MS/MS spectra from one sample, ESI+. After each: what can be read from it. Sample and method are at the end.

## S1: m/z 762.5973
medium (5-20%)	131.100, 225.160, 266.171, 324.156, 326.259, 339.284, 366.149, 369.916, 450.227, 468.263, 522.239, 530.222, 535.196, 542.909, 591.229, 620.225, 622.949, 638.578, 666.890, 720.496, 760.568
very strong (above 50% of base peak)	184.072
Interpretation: Fragments are those of a phosphatidylcholine. Mass fits PC 34:0, C42H84NO8P, as [M+H]+. Observed at 6.1 min.

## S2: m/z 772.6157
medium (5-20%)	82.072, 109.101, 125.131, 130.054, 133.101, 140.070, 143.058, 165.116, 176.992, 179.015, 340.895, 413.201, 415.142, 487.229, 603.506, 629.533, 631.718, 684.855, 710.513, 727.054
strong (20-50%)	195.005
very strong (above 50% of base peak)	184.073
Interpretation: Fragments: 195.005 C5H8O6P+, 140.070 C7H10NO2+, 133.101 C10H13+. Level 3: PC O-36:2 | C44H86NO7P | [M+H]+. Observed at 6.3 min.

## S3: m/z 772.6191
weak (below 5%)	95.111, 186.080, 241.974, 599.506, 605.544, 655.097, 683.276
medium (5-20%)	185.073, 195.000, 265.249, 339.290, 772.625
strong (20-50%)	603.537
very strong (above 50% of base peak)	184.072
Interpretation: Peaks explained: 603.537 C39H71O4+, 339.290 C21H39O3+. [M+H]+ of PC O-36:2, C44H86NO7P (rule-based lipid annotation). Observed at 6.8 min.

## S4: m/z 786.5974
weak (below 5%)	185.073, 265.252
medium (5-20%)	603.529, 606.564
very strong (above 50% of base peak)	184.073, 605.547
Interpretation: Fragments: 606.564 C42H72NO+, 605.547 C39H73O4+, 265.252 C18H33O+. [M+H]+ of PC 36:2, C44H84NO8P (rule-based lipid annotation). Observed at 6.9 min.

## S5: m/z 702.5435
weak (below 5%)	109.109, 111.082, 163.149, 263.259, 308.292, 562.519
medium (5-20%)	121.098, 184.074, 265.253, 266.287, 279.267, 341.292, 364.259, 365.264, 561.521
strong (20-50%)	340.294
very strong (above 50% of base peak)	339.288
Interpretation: Main product ions: 561.521 C37H69O3+, 339.288 C21H39O3+, 279.267 C19H35O+. Composition C39H77NO7P+; not identified further. Class: Glycerophospholipids. Estimated probability 1.00. Observed at 7.0 min.

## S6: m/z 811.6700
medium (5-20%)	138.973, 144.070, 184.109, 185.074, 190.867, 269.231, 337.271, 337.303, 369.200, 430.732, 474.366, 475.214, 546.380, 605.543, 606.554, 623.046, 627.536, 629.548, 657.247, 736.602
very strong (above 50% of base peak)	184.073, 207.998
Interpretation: Assigned ions: 736.602 C44H83NO5P+, 606.554 C35H77NO4P+, 474.366 C26H53NO4P+, 184.109 C6H19NO3P+. Level 3: SM 42:3;O2 | C47H91N2O6P | [M+H]+. Only the total of carbons and double bonds is known. Observed at 7.0 min.

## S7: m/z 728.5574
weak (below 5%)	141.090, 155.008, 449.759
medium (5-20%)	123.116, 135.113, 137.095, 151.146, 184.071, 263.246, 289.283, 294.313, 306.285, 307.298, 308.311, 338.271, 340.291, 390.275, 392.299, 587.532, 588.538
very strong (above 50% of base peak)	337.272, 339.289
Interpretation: Fragment formulas: 339.289 C21H39O3+, 338.271 C20H36NO3+, 337.272 C21H37O3+. Composition C41H79NO7P+; not identified further. Class: Glycerophospholipids. Estimated probability 0.97. Observed at 7.1 min.

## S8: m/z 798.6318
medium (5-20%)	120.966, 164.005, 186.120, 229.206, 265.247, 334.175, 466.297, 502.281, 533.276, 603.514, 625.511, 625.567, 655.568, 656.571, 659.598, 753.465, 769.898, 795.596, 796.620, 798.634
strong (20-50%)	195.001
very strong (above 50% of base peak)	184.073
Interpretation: Assigned ions: 659.598 C43H79O4+, 656.571 C39H79NO4P+, 655.568 C43H75O4+, 625.511 C34H74O7P+. [M+H]+ of PC O-38:3, C46H88NO7P (rule-based lipid annotation). Observed at 7.2 min.

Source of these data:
Species: Homo sapiens
MS platform: maXis
Sample: a blank or control run
Method: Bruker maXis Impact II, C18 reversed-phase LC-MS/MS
Extract: ethyl acetate and methanol
Material: sputum
Clinical group: cystic fibrosis
Dataset: Longitudinal CF Sputum Samples
Tags: Cystic Fibrosis
